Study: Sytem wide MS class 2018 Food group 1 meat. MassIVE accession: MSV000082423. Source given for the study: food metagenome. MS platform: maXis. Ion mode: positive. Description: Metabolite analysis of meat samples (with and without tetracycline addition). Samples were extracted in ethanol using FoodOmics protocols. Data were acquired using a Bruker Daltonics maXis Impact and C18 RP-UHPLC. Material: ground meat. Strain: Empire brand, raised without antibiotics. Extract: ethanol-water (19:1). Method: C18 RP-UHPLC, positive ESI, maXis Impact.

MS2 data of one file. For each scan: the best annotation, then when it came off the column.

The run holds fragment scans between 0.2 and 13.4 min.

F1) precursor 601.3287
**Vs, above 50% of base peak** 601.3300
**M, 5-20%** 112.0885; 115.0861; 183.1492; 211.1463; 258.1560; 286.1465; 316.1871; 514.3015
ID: Ion C25H45N8O9+, likely [M+H]+ of C25H44N8O9; structure open. Estimated probability 0.96. RT = 1.42 min.
Peak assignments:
- 601.3300: precursor
- 316.1871: C14H26N3O5+
- 258.1560: C10H20N5O3+
- 183.1492: C10H19N2O+
- 115.0861: C5H11N2O+

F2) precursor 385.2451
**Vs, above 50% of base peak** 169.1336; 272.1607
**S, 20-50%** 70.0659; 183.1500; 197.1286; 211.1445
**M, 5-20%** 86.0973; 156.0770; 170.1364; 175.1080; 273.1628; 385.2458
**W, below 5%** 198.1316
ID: Ion C18H33N4O5+, likely [M+H]+ of C18H32N4O5; structure open. Class: Polypeptides. Estimated probability 0.97. RT = 2.98 min.
Peak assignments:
- 385.2458: precursor
- 272.1607: C12H22N3O4+
- 211.1445: C11H19N2O2+
- 197.1286: C10H17N2O2+
- 183.1500: C10H19N2O+
- 175.1080: C7H15N2O3+
- 169.1336: C9H17N2O+
- 156.0770: C6H10N3O2+
- 86.0973: C5H12N+
- 70.0659: C4H8N+
Chance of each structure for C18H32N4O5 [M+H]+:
- CCC(C)C(N)C(=O)N1CCCC1C(=O)NC(C(=O)NCC(=O)O)C(C)C (in silico): 0.07
- CC(C)CC(N)C(=O)N1CCCC1C(=O)NC(C(=O)NCC(=O)O)C(C)C (in silico): 0.04
- none of these: 0.89

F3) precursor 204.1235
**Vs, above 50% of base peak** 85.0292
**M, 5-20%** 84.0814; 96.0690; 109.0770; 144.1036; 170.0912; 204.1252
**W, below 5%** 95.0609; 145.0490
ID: The ion is C9H18NO4+. Estimated probability 1.00. RT = 0.29 min.
Peak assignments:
- 204.1252: precursor
- 145.0490: C6H9O4+ loss of C3H9N
- 85.0292: C4H5O2+
- 84.0814: C5H10N+
Chance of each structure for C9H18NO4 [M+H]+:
- Acetylcarnitine, CC(=O)OC(CC(=O)O)C[N+](C)(C)C: 0.30
- none of these: 0.70

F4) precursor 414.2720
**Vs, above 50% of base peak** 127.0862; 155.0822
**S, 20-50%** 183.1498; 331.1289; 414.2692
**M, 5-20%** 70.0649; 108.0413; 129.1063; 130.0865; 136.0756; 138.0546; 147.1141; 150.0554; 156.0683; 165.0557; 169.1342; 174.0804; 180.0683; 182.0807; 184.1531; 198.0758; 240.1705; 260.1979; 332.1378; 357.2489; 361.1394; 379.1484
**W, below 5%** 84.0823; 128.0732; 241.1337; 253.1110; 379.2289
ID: Ion C19H36N5O5+, likely [M+H]+ of C19H35N5O5; structure open. Class: Polypeptides. Estimated probability 0.94. RT = 0.46 min.
Peak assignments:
- 414.2692: precursor
- 357.2489: C17H33N4O4+ loss of C2H3NO
- 260.1979: C12H26N3O3+
- 240.1705: C12H22N3O2+
- 198.0758: C9H12NO4+
- 183.1498: C10H19N2O+
- 182.0807: C9H12NO3+
- 169.1342: C9H17N2O+
- 165.0557: C9H9O3+
- 155.0822: C7H11N2O2+
- 150.0554: C8H8NO2+
- 138.0546: C7H8NO2+
- 136.0756: C8H10NO+
- 130.0865: C6H12NO2+
- 127.0862: C6H11N2O+
- 70.0649: C4H8N+
Chance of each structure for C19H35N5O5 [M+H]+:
- CC(C)CC(NC(=O)C1CCCN1C(=O)CN)C(=O)NC(CCCCN)C(=O)O (in silico): 0.17
- CCC(C)C(NC(=O)C1CCCN1C(=O)CN)C(=O)NC(CCCCN)C(=O)O (in silico): 0.06
- none of these: 0.77

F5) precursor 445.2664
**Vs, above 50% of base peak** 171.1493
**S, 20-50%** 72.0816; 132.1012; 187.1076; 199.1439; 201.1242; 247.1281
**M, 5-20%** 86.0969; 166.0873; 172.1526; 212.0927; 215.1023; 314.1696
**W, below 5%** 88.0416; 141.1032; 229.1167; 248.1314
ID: Ion C20H37N4O7+, likely [M+H]+ of C20H36N4O7; structure open. Estimated probability 1.00. RT = 3.45 min.
Peak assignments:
- 247.1281: C10H19N2O5+
- 215.1023: C9H15N2O4+
- 212.0927: C10H14NO4+
- 201.1242: C9H17N2O3+
- 199.1439: C10H19N2O2+
- 187.1076: C8H15N2O3+
- 171.1493: C9H19N2O+
- 166.0873: C9H12NO2+
- 141.1032: C7H13N2O+
- 132.1012: C6H14NO2+
- 86.0969: C5H12N+
- 72.0816: C4H10N+
Chance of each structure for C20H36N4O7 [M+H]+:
- CC(C)CC(NC(=O)C(CC(=O)O)NC(=O)C(NC(=O)C(N)C(C)C)C(C)C)C(=O)O (in silico): 0.16
- CCC(C)C(NC(=O)C(CC(=O)O)NC(=O)C(NC(=O)C(N)C(C)C)C(C)C)C(=O)O (in silico): 0.05
- none of these: 0.79

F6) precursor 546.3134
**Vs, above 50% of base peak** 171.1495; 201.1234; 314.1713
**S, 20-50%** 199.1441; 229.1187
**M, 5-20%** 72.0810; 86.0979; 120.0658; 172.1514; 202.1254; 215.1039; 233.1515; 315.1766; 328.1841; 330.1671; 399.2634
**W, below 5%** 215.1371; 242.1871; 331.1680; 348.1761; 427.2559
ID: Ion C24H44N5O9+, likely [M+H]+ of C24H43N5O9; structure open. Class: Carboxylic acids and derivatives. Estimated probability 1.00. RT = 3.27 min.
Peak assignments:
- 427.2559: C20H35N4O6+
- 348.1761: C14H26N3O7+
- 330.1671: C14H24N3O6+
- 314.1713: C14H24N3O5+
- 242.1871: C12H24N3O2+
- 233.1515: C13H19N3O+•
- 229.1187: C10H17N2O4+
- 201.1234: C9H17N2O3+
- 199.1441: C10H19N2O2+
- 171.1495: C9H19N2O+
- 120.0658: C4H10NO3+
- 72.0810: C4H10N+
Chance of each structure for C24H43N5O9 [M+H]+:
- CCC(C)C(NC(=O)C(CC(=O)O)NC(=O)C(NC(=O)C(N)C(C)C)C(C)C)C(=O)NC(C(=O)O)C(C)O (in silico): 0.08
- CC(C)CC(NC(=O)C(CC(=O)O)NC(=O)C(NC(=O)C(N)C(C)C)C(C)C)C(=O)NC(C(=O)O)C(C)O (in silico): 0.06
- none of these: 0.86

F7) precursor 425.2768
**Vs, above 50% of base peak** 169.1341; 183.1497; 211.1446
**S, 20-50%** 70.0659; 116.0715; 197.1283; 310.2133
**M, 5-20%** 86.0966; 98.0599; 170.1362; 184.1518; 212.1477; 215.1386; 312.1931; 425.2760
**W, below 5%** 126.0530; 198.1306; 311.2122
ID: Ion C21H37N4O5+, likely [M+H]+ of C21H36N4O5; structure open. Estimated probability 1.00. RT = 3.64 min.
Peak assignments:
- 425.2760: precursor
- 312.1931: C15H26N3O4+
- 311.2122: C20H27N2O+
- 310.2133: C16H28N3O3+
- 215.1386: C10H19N2O3+
- 211.1446: C11H19N2O2+
- 197.1283: C10H17N2O2+
- 183.1497: C10H19N2O+
- 169.1341: C9H17N2O+
- 116.0715: C5H10NO2+
- 98.0599: C5H8NO+
- 86.0966: C5H12N+
- 70.0659: C4H8N+
Chance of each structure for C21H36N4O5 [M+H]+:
- CC(C)CC(N)C(=O)N1CCCC1C(=O)NC(C(=O)N1CCCC1C(=O)O)C(C)C (in silico): 0.14
- CCC(C)C(N)C(=O)N1CCCC1C(=O)NC(C(=O)N1CCCC1C(=O)O)C(C)C (in silico): 0.04
- none of these: 0.82

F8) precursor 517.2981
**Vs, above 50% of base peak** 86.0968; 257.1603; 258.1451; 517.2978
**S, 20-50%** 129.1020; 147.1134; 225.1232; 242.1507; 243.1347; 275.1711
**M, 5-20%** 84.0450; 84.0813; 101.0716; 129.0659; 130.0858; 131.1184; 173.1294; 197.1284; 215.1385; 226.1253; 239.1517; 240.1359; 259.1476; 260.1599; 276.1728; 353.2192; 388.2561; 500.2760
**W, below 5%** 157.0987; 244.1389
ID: Ion C22H41N6O8+, likely [M+H]+ of C22H40N6O8; structure open. Estimated probability 0.99. RT = 0.63 min.
Peak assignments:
- 517.2978: precursor
- 388.2561: C17H34N5O5+
- 353.2192: C17H29N4O4+
- 275.1711: C11H23N4O4+
- 260.1599: C11H22N3O4+
- 258.1451: C11H20N3O4+
- 257.1603: C11H21N4O3+
- 242.1507: C11H20N3O3+
- 240.1359: C13H20O4+•
- 239.1517: C13H21NO3+•
- 225.1232: C11H17N2O3+
- 215.1385: C10H19N2O3+
- 197.1284: C10H17N2O2+
- 173.1294: C8H17N2O2+
- 147.1134: C6H15N2O2+
- 131.1184: C6H15N2O+
- 130.0858: C6H12NO2+
- 129.1020: C6H13N2O+
- 129.0659: C5H9N2O2+
- 101.0716: C4H9N2O+
- 86.0968: C5H12N+
- 84.0813: C5H10N+
- 84.0450: C4H6NO+

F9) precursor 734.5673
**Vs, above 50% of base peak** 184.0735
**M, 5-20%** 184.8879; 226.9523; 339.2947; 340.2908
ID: Lipid: PC 32:0 (C40H80NO8P, [M+H]+). Sum composition; the individual chains are not resolved. RT = 9.79 min.
Peak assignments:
- 184.0735: C5H15NO4P+

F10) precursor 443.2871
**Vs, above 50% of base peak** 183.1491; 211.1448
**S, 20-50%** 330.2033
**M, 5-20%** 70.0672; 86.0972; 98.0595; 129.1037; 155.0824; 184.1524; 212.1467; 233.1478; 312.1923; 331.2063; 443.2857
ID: Ion C21H39N4O6+, likely [M+H]+ of C21H38N4O6; structure open. Class: Polypeptides. Estimated probability 0.98. RT = 3.18 min.
Peak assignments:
- 443.2857: precursor
- 330.2033: C15H28N3O5+
- 312.1923: C15H26N3O4+
- 211.1448: C11H19N2O2+
- 183.1491: C10H19N2O+
- 155.0824: C7H11N2O2+
- 98.0595: C5H8NO+
- 86.0972: C5H12N+
Chance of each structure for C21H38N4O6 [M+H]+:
- CCC(C)C(N)C(=O)N1CCCC1C(=O)NC(C(=O)NC(C(=O)O)C(C)O)C(C)CC (in silico): 0.06
- CCC(C)C(N)C(=O)N1CCCC1C(=O)NC(CC(C)C)C(=O)NC(C(=O)O)C(C)O (in silico): 0.04
- none of these: 0.90

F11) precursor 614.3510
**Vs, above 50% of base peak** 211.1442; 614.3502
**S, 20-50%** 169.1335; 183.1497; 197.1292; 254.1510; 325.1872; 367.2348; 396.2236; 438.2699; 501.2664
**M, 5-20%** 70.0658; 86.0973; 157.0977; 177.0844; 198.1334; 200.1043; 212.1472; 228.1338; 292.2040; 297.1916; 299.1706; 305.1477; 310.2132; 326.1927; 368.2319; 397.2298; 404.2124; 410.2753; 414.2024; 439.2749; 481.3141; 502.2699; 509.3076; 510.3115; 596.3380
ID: Ion C27H48N7O9+, likely [M+H]+ of C27H47N7O9; structure open. Class: Polypeptides. Estimated probability 0.91. RT = 3.04 min.
Peak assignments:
- 614.3502: precursor
- 509.3076: C24H41N6O6+
- 501.2664: C21H37N6O8+
- 368.2319: C19H32N2O5+•
- 367.2348: C18H31N4O4+
- 310.2132: C16H28N3O3+
- 254.1510: C12H20N3O3+
- 228.1338: C10H18N3O3+
- 211.1442: C11H19N2O2+
- 197.1292: C10H17N2O2+
- 183.1497: C10H19N2O+
- 169.1335: C9H17N2O+
- 157.0977: C7H13N2O2+
- 86.0973: C5H12N+
- 70.0658: C4H8N+

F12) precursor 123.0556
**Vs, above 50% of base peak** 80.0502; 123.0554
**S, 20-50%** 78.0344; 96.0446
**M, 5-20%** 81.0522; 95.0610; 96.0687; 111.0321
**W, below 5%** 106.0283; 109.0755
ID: C6H6N2O, seen as [M+H]+; assigned to Nicotinamide, NC(=O)c1cccnc1. Class: Pyridines and derivatives. Estimated probability 0.91. RT = 0.32 min.
Peak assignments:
- 123.0554: precursor
- 106.0283: C6H4NO+ loss of NH3
- 96.0446: C5H6NO+ loss of HCN
- 95.0610: C5H7N2+ loss of CO
- 80.0502: C5H6N+ loss of HNCO
- 78.0344: C5H4N+ loss of CH3NO
Chance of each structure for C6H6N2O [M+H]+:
- Nicotinamide, NC(=O)c1cccnc1: 0.91
- none of these: 0.09

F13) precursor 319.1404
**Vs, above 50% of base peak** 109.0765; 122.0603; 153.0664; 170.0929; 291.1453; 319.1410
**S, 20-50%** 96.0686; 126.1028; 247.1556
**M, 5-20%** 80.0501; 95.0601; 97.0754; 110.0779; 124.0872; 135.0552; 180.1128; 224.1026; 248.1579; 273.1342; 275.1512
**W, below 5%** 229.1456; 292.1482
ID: Ion C15H19N4O4+, likely [M+H]+ of C15H18N4O4; structure open. Class: Carboxylic acids and derivatives. Estimated probability 0.92. RT = 0.72 min.
Peak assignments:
- 319.1410: precursor
- 291.1453: C14H19N4O3+ loss of CO
- 275.1512: C14H19N4O2+ loss of CO2
- 273.1342: C14H17N4O2+ loss of CH2O2
- 247.1556: C13H19N4O+ loss of C2O3
- 229.1456: C13H17N4+ loss of C2H2O4
- 224.1026: C10H14N3O3+ loss of C5H5NO
- 180.1128: C9H14N3O+
- 170.0929: C7H12N3O2+
- 153.0664: C7H9N2O2+
- 135.0552: C7H7N2O+
- 126.1028: C6H12N3+
- 124.0872: C6H10N3+
- 122.0603: C7H8NO+
- 109.0765: C6H9N2+
- 97.0754: C5H9N2+
- 95.0601: C5H7N2+
- 80.0501: C5H6N+
Chance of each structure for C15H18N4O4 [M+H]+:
- Cn1cncc1CC(NC(=O)CCn1cccc1C=O)C(=O)O (in silico): 0.23
- none of these: 0.77

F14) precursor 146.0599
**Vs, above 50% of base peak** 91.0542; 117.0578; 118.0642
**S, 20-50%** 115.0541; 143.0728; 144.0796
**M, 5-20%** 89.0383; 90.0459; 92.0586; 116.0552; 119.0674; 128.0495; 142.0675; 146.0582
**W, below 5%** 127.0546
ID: The ion is C9H8NO+. May be an in-source fragment. Estimated probability 1.00. RT = 0.89 min.
Peak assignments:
- 128.0495: C9H6N+ loss of H2O
- 117.0578: C8H7N+•
- 91.0542: C7H7+ loss of C2HNO
- 89.0383: C7H5+ loss of C2H3NO

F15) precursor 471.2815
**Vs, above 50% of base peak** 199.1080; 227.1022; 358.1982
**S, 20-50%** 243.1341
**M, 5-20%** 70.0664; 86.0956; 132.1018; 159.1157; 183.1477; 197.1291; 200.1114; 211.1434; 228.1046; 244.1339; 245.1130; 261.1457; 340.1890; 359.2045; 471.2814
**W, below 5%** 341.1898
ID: Ion C22H39N4O7+, likely [M+H]+ of C22H38N4O7; structure open. Estimated probability 0.99. RT = 3.78 min.
Peak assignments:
- 471.2814: precursor
- 358.1982: C16H28N3O6+
- 261.1457: C11H21N2O5+
- 245.1130: C10H17N2O5+
- 244.1339: C15H18NO2+
- 243.1341: C11H19N2O4+
- 227.1022: C10H15N2O4+
- 211.1434: C11H19N2O2+
- 199.1080: C9H15N2O3+
- 197.1291: C10H17N2O2+
- 132.1018: C6H14NO2+
- 86.0956: C5H12N+

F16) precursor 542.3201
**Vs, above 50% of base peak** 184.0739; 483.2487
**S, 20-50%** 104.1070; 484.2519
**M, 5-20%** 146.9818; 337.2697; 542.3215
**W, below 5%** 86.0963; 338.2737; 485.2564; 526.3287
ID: Ion C26H50NNaO7P+, likely [M+Na]+ of C26H50NO7P; structure open. Class: Glycerophospholipids. Estimated probability 0.98. RT = 6.80 min.
Peak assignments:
- 542.3215: precursor
- 483.2487: C23H41NaO7P+ loss of C3H9N
- 146.9818: C2H5NaO4P+
- 104.1070: C5H14NO+
- 86.0963: C5H12N+

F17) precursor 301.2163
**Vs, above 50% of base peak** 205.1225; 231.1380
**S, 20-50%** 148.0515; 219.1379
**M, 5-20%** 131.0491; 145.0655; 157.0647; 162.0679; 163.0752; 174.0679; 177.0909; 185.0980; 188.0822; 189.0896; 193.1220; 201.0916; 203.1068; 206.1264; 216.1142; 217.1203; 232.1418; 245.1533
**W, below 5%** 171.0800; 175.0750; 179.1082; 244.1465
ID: The ion is C20H29O2+. Estimated probability 1.00. RT = 7.47 min.
Peak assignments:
- 245.1533: C16H21O2+ loss of C4H8
- 231.1380: C15H19O2+ loss of C5H10
- 219.1379: C14H19O2+ loss of C6H10
- 216.1142: C14H16O2+•
- 205.1225: C13H17O2+ loss of C7H12
- 203.1068: C13H15O2+ loss of C7H14
- 201.0916: C13H13O2+
- 193.1220: C12H17O2+
- 177.0909: C11H13O2+
- 175.0750: C11H11O2+
- 174.0679: C11H10O2+•
- 171.0800: C12H11O+
- 163.0752: C10H11O2+
- 162.0679: C10H10O2+•
- 157.0647: C11H9O+
- 148.0515: C9H8O2+•
- 145.0655: C10H9O+
- 131.0491: C9H7O+
Chance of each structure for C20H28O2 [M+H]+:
- C=C(C)c1cc2c(c(OC)c1O)C1(C)CCCC(C)(C)C1C2: 0.09
- COc1c(C(C)C)cc2c(c1O)C1=C(CC2)C(C)(C)CCC1 (in silico): 0.03
- none of these: 0.88

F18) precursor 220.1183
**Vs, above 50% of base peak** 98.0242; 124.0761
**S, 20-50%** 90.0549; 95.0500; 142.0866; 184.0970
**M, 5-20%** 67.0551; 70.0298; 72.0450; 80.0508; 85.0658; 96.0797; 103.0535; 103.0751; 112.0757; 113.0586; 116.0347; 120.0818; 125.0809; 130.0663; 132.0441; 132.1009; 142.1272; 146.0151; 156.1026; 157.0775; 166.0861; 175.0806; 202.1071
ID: C9H17NO5, seen as [M+H]+; assigned to pantothenic acid, CC(C)(CO)C(O)C(=O)NCCC(=O)O. Class: Organooxygen compounds. Estimated probability 0.93. RT = 0.58 min.
Peak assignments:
- 202.1071: C9H16NO4+ loss of H2O
- 184.0970: C9H14NO3+ loss of 2 H2O
- 166.0861: C9H12NO2+ loss of 3 H2O
- 156.1026: C8H14NO2+ loss of CH2O2 + H2O
- 142.0866: C7H12NO2+ loss of C2H6O3
- 132.0441: C8H6NO+ loss of CH12O4
- 124.0761: C7H10NO+ loss of C2H8O4
- 120.0818: C8H10N+
- 116.0347: C4H6NO3+ (*C(=O)NCCC(=O)O)
- 112.0757: C6H10NO+
- 103.0751: C5H11O2+ (*C(O)C(C)(C)CO)
- 103.0535: C8H7+
- 98.0242: C4H4NO2+
- 95.0500: C6H7O+
- 90.0549: C3H8NO2+
- 85.0658: C5H9O+
- 72.0450: C3H6NO+
- 70.0298: C3H4NO+
- 67.0551: C5H7+
Chance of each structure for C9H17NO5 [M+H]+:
- pantothenic acid, CC(C)(CO)C(O)C(=O)NCCC(=O)O: 0.93
- none of these: 0.07
